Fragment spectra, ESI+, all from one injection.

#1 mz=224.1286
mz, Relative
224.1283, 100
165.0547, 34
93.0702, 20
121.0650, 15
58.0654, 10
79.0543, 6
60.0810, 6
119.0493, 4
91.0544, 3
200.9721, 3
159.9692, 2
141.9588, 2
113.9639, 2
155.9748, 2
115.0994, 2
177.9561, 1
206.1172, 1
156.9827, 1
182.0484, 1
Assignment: The ion is C12H18NO3+. Confidence 1.00. Retention 1.8 min.
Fragment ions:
m/z 58.0654 C3H8N+
m/z 60.0810 C3H10N+
m/z 79.0543 C6H7+
m/z 91.0544 C7H7+
m/z 93.0702 C7H9+
m/z 119.0493 C8H7O+
m/z 121.0650 C8H9O+
m/z 165.0547 C9H9O3+
m/z 224.1283 C12H18NO3+ precursor

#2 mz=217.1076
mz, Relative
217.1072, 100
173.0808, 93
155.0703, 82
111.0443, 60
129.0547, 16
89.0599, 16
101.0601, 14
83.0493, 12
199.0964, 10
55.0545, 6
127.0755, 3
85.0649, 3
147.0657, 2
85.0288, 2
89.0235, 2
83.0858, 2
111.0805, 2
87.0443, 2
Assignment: The ion is C10H17O5+. Confidence 0.99. Retention 1.8 min.
Fragment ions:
m/z 55.0545 C4H7+
m/z 83.0493 C5H7O+
m/z 89.0599 C4H9O2+
m/z 101.0601 C5H9O2+
m/z 111.0443 C6H7O2+
m/z 129.0547 C6H9O3+
m/z 155.0703 C8H11O3+
m/z 173.0808 C8H13O4+
m/z 199.0964 C10H15O4+
m/z 217.1072 C10H17O5+ precursor

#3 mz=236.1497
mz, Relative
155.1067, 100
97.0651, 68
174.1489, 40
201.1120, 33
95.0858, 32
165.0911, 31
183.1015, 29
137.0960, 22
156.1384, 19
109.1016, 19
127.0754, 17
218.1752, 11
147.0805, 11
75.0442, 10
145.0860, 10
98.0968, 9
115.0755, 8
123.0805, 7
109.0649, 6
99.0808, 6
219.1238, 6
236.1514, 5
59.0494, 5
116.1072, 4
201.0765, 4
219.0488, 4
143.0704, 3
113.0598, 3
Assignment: The ion is C10H22NO5+. Confidence 1.00. Retention 1.8 min.
Fragment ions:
m/z 59.0494 C3H7O+
m/z 75.0442 C3H7O2+
m/z 95.0858 C7H11+
m/z 97.0651 C6H9O+
m/z 99.0808 C6H11O+
m/z 109.0649 C7H9O+
m/z 109.1016 C8H13+
m/z 115.0755 C6H11O2+
m/z 127.0754 C7H11O2+
m/z 137.0960 C9H13O+
m/z 145.0860 C7H13O3+
m/z 147.0805 C10H11O+
m/z 155.1067 C9H15O2+
m/z 156.1384 C9H18NO+
m/z 165.0911 C10H13O2+
m/z 174.1489 C9H20NO2+
m/z 183.1015 C10H15O3+
m/z 201.1120 C10H17O4+
m/z 219.1238 C10H19O5+
m/z 236.1514 C10H22NO5+ precursor

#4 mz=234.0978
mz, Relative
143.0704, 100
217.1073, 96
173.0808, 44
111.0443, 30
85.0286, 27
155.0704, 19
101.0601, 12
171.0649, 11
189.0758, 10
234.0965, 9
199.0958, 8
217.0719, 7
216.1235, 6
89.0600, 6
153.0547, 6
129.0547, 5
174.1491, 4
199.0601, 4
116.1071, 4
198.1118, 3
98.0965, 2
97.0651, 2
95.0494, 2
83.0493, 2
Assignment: The ion is C9H16NO6+. Confidence 0.98. Retention 1.9 min.
Fragment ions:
m/z 85.0286 C4H5O2+
m/z 89.0600 C4H9O2+
m/z 101.0601 C5H9O2+
m/z 111.0443 C6H7O2+
m/z 129.0547 C6H9O3+
m/z 143.0704 C7H11O3+
m/z 153.0547 C8H9O3+
m/z 155.0704 C8H11O3+
m/z 171.0649 C8H11O4+
m/z 173.0808 C8H13O4+
m/z 189.0758 C8H13O5+
m/z 217.0719 C9H13O6+
m/z 234.0965 C9H16NO6+ precursor

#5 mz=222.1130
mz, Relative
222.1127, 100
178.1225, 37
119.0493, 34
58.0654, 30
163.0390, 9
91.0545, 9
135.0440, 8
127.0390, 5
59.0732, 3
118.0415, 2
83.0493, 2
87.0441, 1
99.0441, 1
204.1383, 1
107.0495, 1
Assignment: The ion is C12H16NO3+. Confidence 1.00. Retention 1.9 min.
Fragment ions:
m/z 58.0654 C3H8N+
m/z 83.0493 C5H7O+
m/z 91.0545 C7H7+
m/z 119.0493 C8H7O+
m/z 127.0390 C6H7O3+
m/z 135.0440 C8H7O2+
m/z 163.0390 C9H7O3+
m/z 178.1225 C11H16NO+
m/z 222.1127 C12H16NO3+ precursor
Ranked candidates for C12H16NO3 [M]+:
C[N+](C)(C)CC(=O)c1ccc(C(=O)O)cc1 (in silico), p=9%
C[N+](C)(C)C(C(=O)O)C(=O)c1ccccc1 (in silico), p=7%
other, p=84%

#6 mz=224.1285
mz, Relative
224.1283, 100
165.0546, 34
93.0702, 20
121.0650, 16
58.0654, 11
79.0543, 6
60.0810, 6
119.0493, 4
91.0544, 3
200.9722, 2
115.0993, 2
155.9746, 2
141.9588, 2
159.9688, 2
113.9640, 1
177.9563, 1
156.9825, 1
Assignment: The ion is C12H18NO3+. Confidence 1.00. Retention 1.9 min.
Fragment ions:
m/z 58.0654 C3H8N+
m/z 60.0810 C3H10N+
m/z 79.0543 C6H7+
m/z 91.0544 C7H7+
m/z 93.0702 C7H9+
m/z 119.0493 C8H7O+
m/z 121.0650 C8H9O+
m/z 165.0546 C9H9O3+
m/z 224.1283 C12H18NO3+ precursor

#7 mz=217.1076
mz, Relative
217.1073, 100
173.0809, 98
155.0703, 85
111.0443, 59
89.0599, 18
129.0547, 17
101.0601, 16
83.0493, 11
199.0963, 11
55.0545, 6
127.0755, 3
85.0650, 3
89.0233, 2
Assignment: The ion is C10H17O5+. Confidence 0.99. Retention 1.9 min.
Fragment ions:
m/z 55.0545 C4H7+
m/z 83.0493 C5H7O+
m/z 89.0599 C4H9O2+
m/z 101.0601 C5H9O2+
m/z 111.0443 C6H7O2+
m/z 129.0547 C6H9O3+
m/z 155.0703 C8H11O3+
m/z 173.0809 C8H13O4+
m/z 199.0963 C10H15O4+
m/z 217.1073 C10H17O5+ precursor

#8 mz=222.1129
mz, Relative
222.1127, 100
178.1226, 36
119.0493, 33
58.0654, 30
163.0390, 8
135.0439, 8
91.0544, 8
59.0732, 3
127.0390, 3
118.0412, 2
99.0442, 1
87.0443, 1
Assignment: The ion is C12H16NO3+. Confidence 1.00. Retention 2.0 min.
Fragment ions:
m/z 58.0654 C3H8N+
m/z 91.0544 C7H7+
m/z 119.0493 C8H7O+
m/z 127.0390 C6H7O3+
m/z 135.0439 C8H7O2+
m/z 163.0390 C9H7O3+
m/z 178.1226 C11H16NO+
m/z 222.1127 C12H16NO3+ precursor
Ranked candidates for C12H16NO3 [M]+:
C[N+](C)(C)CC(=O)c1ccc(C(=O)O)cc1 (in silico), p=9%
C[N+](C)(C)C(C(=O)O)C(=O)c1ccccc1 (in silico), p=7%
other, p=84%

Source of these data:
Study organism: Cyanobacteria
Acquired on: Q Exactive
Preparation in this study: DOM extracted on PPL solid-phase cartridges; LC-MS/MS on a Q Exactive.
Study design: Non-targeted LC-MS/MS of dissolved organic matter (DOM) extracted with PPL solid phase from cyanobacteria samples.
Extract: PPL solid phase extraction
Material: dissolved organic matter PPL extract
Study: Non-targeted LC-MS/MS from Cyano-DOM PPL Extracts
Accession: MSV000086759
